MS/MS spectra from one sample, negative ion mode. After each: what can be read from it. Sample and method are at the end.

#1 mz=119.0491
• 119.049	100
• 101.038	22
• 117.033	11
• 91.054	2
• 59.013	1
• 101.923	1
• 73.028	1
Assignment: Ion formula C8H7O-; adduct and structure open. Estimated probability 1.00. It comes off at 4.0 min. Energy setting: 40.
Peak assignments: 119.049: C8H7O- precursor; 101.038: C8H5- (H2O lost); 91.054: C7H7- (CO lost)

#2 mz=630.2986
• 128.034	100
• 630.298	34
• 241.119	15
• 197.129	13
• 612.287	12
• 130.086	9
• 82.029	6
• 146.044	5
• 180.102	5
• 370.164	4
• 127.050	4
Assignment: Likely formula C27H45N5O12 ([M-H]-, ion C27H44N5O12-). Estimated probability 0.97. It comes off at 4.0 min. Energy setting: 40.
Peak assignments: 630.298: C27H44N5O12- precursor; 612.287: C27H42N5O11- (H2O lost); 241.119: C11H17N2O4-; 197.129: C10H17N2O2-; 180.102: C10H14NO2-; 146.044: C5H8NO4-; 130.086: C6H12NO2-; 128.034: C5H6NO3-; 127.050: C5H7N2O2-; 82.029: C4H4NO-

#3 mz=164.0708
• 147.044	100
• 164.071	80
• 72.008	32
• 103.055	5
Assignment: Ion formula C9H10NO2-; adduct and structure open. Possibly formed in the source. Estimated probability 1.00. It comes off at 4.0 min. Energy setting: 40.
Peak assignments: 164.071: C9H10NO2- precursor; 147.044: C9H7O2- (NH3 lost); 103.055: C8H7- (CH3NO2 lost); 72.008: C2H2NO2- (C7H8 lost)

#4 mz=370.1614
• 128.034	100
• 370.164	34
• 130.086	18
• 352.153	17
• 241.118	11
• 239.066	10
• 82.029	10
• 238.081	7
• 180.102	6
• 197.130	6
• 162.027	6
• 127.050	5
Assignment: Likely formula C16H25N3O7 ([M-H]-, ion C16H24N3O7-). Estimated probability 0.99. It comes off at 4.0 min. Energy setting: 40.
Peak assignments: 241.118: C11H17N2O4-; 239.066: C10H11N2O5-; 238.081: C10H12N3O4-; 180.102: C10H14NO2-; 130.086: C6H12NO2-; 128.034: C5H6NO3-; 127.050: C5H7N2O2-; 82.029: C4H4NO-

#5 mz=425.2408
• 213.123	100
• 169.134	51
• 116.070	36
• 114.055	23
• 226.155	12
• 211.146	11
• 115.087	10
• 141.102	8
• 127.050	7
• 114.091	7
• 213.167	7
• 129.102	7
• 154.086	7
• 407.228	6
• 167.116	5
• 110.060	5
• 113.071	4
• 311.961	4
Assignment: Likely formula C20H34N4O6 ([M-H]-, ion C20H33N4O6-). Likely class: Polypeptides. Estimated probability 0.96. It comes off at 4.0 min. Energy setting: 40.
Peak assignments: 407.228: C20H31N4O5- (H2O lost); 226.155: C11H20N3O2-; 213.123: C10H17N2O3-; 211.146: C16H19-; 169.134: C9H17N2O-; 167.116: C9H15N2O-; 154.086: C8H12NO2-; 141.102: C7H13N2O-; 129.102: C6H13N2O-; 127.050: C5H7N2O2-; 116.070: C5H10NO2-; 115.087: C5H11N2O-; 114.091: C6H12NO-; 114.055: C5H8NO2-; 113.071: C5H9N2O-; 110.060: C6H8NO-

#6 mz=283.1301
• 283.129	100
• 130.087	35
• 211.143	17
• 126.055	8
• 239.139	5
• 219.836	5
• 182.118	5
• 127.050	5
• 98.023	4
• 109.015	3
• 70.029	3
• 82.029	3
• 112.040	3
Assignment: Best ion formula, uncertain: C13H19N2O5-. Estimated probability 0.51. It comes off at 4.0 min. Energy setting: 40.
Peak assignments: 283.129: C13H19N2O5- precursor; 239.139: C12H19N2O3- (CO2 lost); 211.143: C11H19N2O2- (C2O3 lost); 182.118: C10H16NO2-; 130.087: C6H12NO2-; 127.050: C5H7N2O2-; 126.055: C6H8NO2-; 112.040: C5H6NO2-; 98.023: C4H4NO2-; 82.029: C4H4NO-; 70.029: C3H4NO-

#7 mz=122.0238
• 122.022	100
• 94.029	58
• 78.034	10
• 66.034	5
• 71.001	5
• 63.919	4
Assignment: Likely formula C6H5NO2 ([M-H]-, ion C6H4NO2-). Estimated probability 0.98. It comes off at 4.0 min. Energy setting: 40.
Candidates for C6H5NO2 [M-H]-, with the chance of each: Isonicotinic acid, O=C(O)c1ccncc1 0.24; nicotinic acid, O=C(O)c1cccnc1 0.10; 1,4-dihydrofuro[3,4-b]pyrrol-6-one, O=C1OCc2cc[nH]c21 0.10; 2-hydroxy-4-iminocyclohexa-2,5-dien-1-one, N=C1C=CC(=O)C(O)=C1 0.06; 1H-pyrrole-2,5-dicarbaldehyde, O=Cc1ccc(C=O)[nH]1 0.05; not listed 0.45
Peak assignments: 94.029: C5H4NO- (CO lost); 78.034: C5H4N- (CO2 lost); 66.034: C4H4N- (C2O2 lost)

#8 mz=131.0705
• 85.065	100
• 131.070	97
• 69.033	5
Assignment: Ion formula C6H11O3-; adduct and structure open. Estimated probability 1.00. It comes off at 4.0 min. Energy setting: 40.
Peak assignments: 131.070: C6H11O3- precursor; 85.065: C5H9O- (CH2O2 lost); 69.033: C4H5O- (C2H6O2 lost)

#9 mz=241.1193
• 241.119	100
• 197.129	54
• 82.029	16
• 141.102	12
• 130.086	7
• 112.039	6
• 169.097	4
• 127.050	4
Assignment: Ion formula C11H17N2O4-; adduct and structure open. Possibly formed in the source. Estimated probability 1.00. It comes off at 4.0 min. Energy setting: 40.
Peak assignments: 241.119: C11H17N2O4- precursor; 197.129: C10H17N2O2- (CO2 lost); 169.097: C8H13N2O2- (C3H4O2 lost); 141.102: C7H13N2O-; 130.086: C6H12NO2-; 127.050: C5H7N2O2-; 112.039: C5H6NO2-; 82.029: C4H4NO-

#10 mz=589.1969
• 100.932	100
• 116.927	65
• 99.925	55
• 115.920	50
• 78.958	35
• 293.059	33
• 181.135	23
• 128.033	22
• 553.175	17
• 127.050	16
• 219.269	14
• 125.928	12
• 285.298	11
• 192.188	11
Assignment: No confident match or formula. It comes off at 4.0 min. Energy setting: 40.

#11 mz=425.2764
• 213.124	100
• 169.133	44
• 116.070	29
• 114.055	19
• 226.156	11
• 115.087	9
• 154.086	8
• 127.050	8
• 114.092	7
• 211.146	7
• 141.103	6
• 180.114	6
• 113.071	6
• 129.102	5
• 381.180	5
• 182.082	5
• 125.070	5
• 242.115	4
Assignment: Likely formula C21H38N4O5 ([M-H]-, ion C21H37N4O5-). Estimated probability 0.95. It comes off at 4.0 min. Energy setting: 40.
Candidates for C21H38N4O5 [M-H]-, with the chance of each: CC(C)CC(NC(=O)C(N)C(C)C)C(=O)N1CCCC1C(=O)NC(C(=O)O)C(C)C 0.10; CCC(C)C(NC(=O)C(N)C(C)C)C(=O)N1CCCC1C(=O)NC(C(=O)O)C(C)C (in silico) 0.09; not listed 0.81
Peak assignments: 213.124: C10H17N2O3-; 211.146: C16H19-; 182.082: C9H12NO3-; 169.133: C9H17N2O-; 154.086: C8H12NO2-; 141.103: C7H13N2O-; 129.102: C6H13N2O-; 127.050: C5H7N2O2-; 125.070: C6H9N2O-; 116.070: C5H10NO2-; 115.087: C5H11N2O-; 114.092: C6H12NO-; 114.055: C5H8NO2-; 113.071: C5H9N2O-

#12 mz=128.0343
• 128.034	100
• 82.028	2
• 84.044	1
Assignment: Ion formula C5H6NO3-; adduct and structure open. Possibly formed in the source. Estimated probability 1.00. It comes off at 4.0 min. Energy setting: 40.
Peak assignments: 128.034: C5H6NO3- precursor; 84.044: C4H6NO- (CO2 lost); 82.028: C4H4NO- (CH2O2 lost)

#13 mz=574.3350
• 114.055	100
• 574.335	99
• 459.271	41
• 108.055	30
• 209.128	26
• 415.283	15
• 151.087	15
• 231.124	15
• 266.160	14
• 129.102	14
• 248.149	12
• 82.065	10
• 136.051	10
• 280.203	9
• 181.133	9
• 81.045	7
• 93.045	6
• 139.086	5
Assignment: Ion formula C28H44N7O6-; adduct and structure open. Estimated probability 0.99. It comes off at 4.0 min. Energy setting: 40.
Peak assignments: 574.335: C28H44N7O6- precursor; 209.128: C11H17N2O2-; 181.133: C10H17N2O-; 151.087: C8H11N2O-; 139.086: C7H11N2O-; 136.051: C6H6N3O-; 129.102: C6H13N2O-; 114.055: C5H8NO2-; 108.055: C5H6N3-; 93.045: C5H5N2-; 82.065: C5H8N-; 81.045: C4H5N2-

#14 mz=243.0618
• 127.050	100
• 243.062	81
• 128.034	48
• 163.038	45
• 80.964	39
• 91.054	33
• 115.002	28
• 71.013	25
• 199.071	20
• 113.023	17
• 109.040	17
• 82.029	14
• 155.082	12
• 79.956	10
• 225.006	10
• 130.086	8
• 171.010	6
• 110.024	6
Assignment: Ion formula C9H11N2O6-; adduct and structure open. Estimated probability 0.99. It comes off at 4.0 min. Energy setting: 40.
Peak assignments: 243.062: C9H11N2O6- precursor; 199.071: C8H11N2O4- (CO2 lost); 155.082: C7H11N2O2- (C2O4 lost); 128.034: C5H6NO3-; 127.050: C5H7N2O2-; 115.002: C4H3O4-; 113.023: C5H5O3-; 110.024: C5H4NO2-; 109.040: C5H5N2O-; 91.054: C7H7-; 82.029: C4H4NO-; 71.013: C3H3O2-

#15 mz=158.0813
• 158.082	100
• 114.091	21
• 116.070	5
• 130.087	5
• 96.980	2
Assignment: Ion formula C7H12NO3-; adduct and structure open. Likely class: Carboxylic acids and derivatives. Estimated probability 1.00. It comes off at 4.0 min. Energy setting: 40.
Peak assignments: 158.082: C7H12NO3- precursor; 130.087: C6H12NO2- (CO lost); 116.070: C5H10NO2- (C2H2O lost); 114.091: C6H12NO- (CO2 lost)

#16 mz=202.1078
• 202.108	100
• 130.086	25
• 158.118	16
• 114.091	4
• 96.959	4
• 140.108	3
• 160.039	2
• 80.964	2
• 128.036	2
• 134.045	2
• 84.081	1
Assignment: Ion formula C9H16NO4-; adduct and structure open. Likely class: Carboxylic acids and derivatives. Estimated probability 1.00. It comes off at 4.0 min. Energy setting: 40.
Peak assignments: 202.108: C9H16NO4- precursor; 158.118: C8H16NO2- (CO2 lost); 140.108: C8H14NO- (CH2O3 lost); 134.045: C4H8NO4- (C5H8 lost); 130.086: C6H12NO2- (C3H4O2 lost); 114.091: C6H12NO- (C3H4O3 lost); 84.081: C5H10N-

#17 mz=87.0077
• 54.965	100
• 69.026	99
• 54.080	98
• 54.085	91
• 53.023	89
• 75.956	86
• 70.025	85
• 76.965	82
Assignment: No confident match or formula. It comes off at 4.0 min. Energy setting: 40.

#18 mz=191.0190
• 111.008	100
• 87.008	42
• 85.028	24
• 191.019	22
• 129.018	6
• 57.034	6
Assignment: Level 2: Citric acid | C6H8O7 | [M-H]- | O=C(O)CC(O)(CC(=O)O)C(=O)O Isomers are not excluded. It comes off at 4.1 min. Energy setting: 40.
Peak assignments: 191.019: C6H7O7- precursor; 129.018: C5H5O4- (CH2O3 lost); 111.008: C5H3O3- (CH4O4 lost); 87.008: C3H3O3-; 85.028: C4H5O2-; 57.034: C3H5O-

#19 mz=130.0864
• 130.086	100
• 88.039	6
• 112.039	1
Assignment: Ion formula C6H12NO2-; adduct and structure open. Estimated probability 0.99. It comes off at 4.1 min. Energy setting: 40.
Peak assignments: 130.086: C6H12NO2- precursor; 88.039: C3H6NO2- (C3H6 lost)

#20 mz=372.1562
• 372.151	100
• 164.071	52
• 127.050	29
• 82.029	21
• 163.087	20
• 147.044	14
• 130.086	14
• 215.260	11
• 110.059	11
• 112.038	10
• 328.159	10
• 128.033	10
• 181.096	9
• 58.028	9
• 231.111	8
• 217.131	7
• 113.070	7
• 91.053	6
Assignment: Likely formula C19H23N3O5 ([M-H]-, ion C19H22N3O5-). Estimated probability 0.97. It comes off at 4.1 min. Energy setting: 40.
Candidates for C19H23N3O5 [M-H]-, with the chance of each: O=C1CCC(C(=O)N2CCCC2C(=O)NC(Cc2ccccc2)C(=O)O)N1 (in silico) 0.21; not listed 0.79
Peak assignments: 372.151: C19H22N3O5- precursor; 231.111: C13H15N2O2-; 217.131: C13H17N2O-; 181.096: C9H13N2O2-; 164.071: C9H10NO2-; 163.087: C9H11N2O-; 147.044: C9H7O2-; 130.086: C6H12NO2-; 128.033: C5H6NO3-; 127.050: C5H7N2O2-; 113.070: C5H9N2O-; 110.059: C6H8NO-; 91.053: C7H7-; 82.029: C4H4NO-; 58.028: C2H4NO-

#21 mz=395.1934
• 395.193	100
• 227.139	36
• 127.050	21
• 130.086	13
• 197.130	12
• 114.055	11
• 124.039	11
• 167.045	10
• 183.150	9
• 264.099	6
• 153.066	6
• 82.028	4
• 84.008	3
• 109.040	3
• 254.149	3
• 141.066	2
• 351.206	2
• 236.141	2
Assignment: Ion formula C18H27N4O6-; adduct and structure open. Estimated probability 1.00. It comes off at 4.1 min. Energy setting: 40.
Peak assignments: 395.193: C18H27N4O6- precursor; 254.149: C12H20N3O3-; 236.141: C17H18N-; 227.139: C11H19N2O3-; 167.045: C7H7N2O3-; 153.066: C7H9N2O2-; 141.066: C6H9N2O2-; 130.086: C6H12NO2-; 127.050: C5H7N2O2-; 124.039: C6H6NO2-; 114.055: C5H8NO2-; 109.040: C5H5N2O-; 84.008: C3H2NO2-; 82.028: C4H4NO-

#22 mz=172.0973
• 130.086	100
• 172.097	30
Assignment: Ion formula C8H14NO3-; adduct and structure open. Estimated probability 1.00. It comes off at 4.1 min. Energy setting: 40.
Peak assignments: 172.097: C8H14NO3- precursor; 130.086: C6H12NO2- (C2H2O lost)

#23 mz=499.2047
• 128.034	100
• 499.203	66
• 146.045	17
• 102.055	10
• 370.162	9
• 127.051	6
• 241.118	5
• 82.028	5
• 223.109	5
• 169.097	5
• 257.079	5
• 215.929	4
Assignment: Ion formula C21H31N4O10-; adduct and structure open. Estimated probability 0.95. It comes off at 4.1 min. Energy setting: 40.
Peak assignments: 499.203: C21H31N4O10- precursor; 241.118: C11H17N2O4-; 169.097: C8H13N2O2-; 146.045: C5H8NO4-; 128.034: C5H6NO3-; 127.051: C5H7N2O2-; 102.055: C4H8NO2-; 82.028: C4H4NO-

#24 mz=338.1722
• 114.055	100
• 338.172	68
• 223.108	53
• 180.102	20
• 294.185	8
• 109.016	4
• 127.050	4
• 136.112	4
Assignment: Ion formula C16H24N3O5-; adduct and structure open. Estimated probability 1.00. It comes off at 4.1 min. Energy setting: 40.
Peak assignments: 338.172: C16H24N3O5- precursor; 223.108: C11H15N2O3-; 180.102: C10H14NO2-; 136.112: C9H14N-; 127.050: C5H7N2O2-; 114.055: C5H8NO2-

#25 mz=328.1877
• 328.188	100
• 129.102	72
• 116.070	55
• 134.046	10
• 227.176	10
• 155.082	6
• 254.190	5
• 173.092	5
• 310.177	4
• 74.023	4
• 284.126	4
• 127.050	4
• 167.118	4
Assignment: Ion formula C15H26N3O5-; adduct and structure open. Estimated probability 0.94. It comes off at 4.1 min. Energy setting: 40.
Peak assignments: 328.188: C15H26N3O5- precursor; 310.177: C15H24N3O4- (H2O lost); 227.176: C12H23N2O2-; 173.092: C7H13N2O3-; 167.118: C9H15N2O-; 155.082: C7H11N2O2-; 134.046: C4H8NO4-; 129.102: C6H13N2O-; 127.050: C5H7N2O2-; 116.070: C5H10NO2-; 74.023: C2H4NO2-

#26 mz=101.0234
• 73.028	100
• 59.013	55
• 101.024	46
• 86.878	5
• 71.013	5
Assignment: Ion formula C4H5O3-; adduct and structure open. Estimated probability 0.91. It comes off at 4.1 min. Energy setting: 40.
Peak assignments: 101.024: C4H5O3- precursor; 73.028: C3H5O2- (CO lost); 71.013: C3H3O2- (CH2O lost); 59.013: C2H3O2- (C2H2O lost)

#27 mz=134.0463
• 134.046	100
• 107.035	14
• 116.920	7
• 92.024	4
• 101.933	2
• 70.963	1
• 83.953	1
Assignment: Ion formula C5H4N5-; adduct and structure open. Estimated probability 1.00. It comes off at 4.1 min. Energy setting: 40.
Peak assignments: 134.046: C5H4N5- precursor; 107.035: C4H3N4- (HCN lost); 92.024: C4H2N3- (CH2N2 lost)

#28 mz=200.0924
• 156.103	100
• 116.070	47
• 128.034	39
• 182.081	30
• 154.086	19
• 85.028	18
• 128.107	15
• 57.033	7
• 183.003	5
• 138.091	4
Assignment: Ion formula C9H14NO4-; adduct and structure open. Estimated probability 1.00. It comes off at 4.1 min. Energy setting: 40.
Peak assignments: 182.081: C9H12NO3- (H2O lost); 156.103: C8H14NO2- (CO2 lost); 154.086: C8H12NO2- (CH2O2 lost); 138.091: C8H12NO- (CH2O3 lost); 128.107: C7H14NO- (C2O3 lost); 128.034: C5H6NO3- (C4H8O lost); 116.070: C5H10NO2- (C4H4O2 lost); 85.028: C4H5O2-; 57.033: C3H5O-

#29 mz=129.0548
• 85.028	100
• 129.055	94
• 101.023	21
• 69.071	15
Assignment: Ion formula C6H9O3-; adduct and structure open. Estimated probability 0.96. It comes off at 4.1 min. Energy setting: 40.
Peak assignments: 129.055: C6H9O3- precursor; 101.023: C4H5O3- (C2H4 lost); 85.028: C4H5O2- (C2H4O lost)
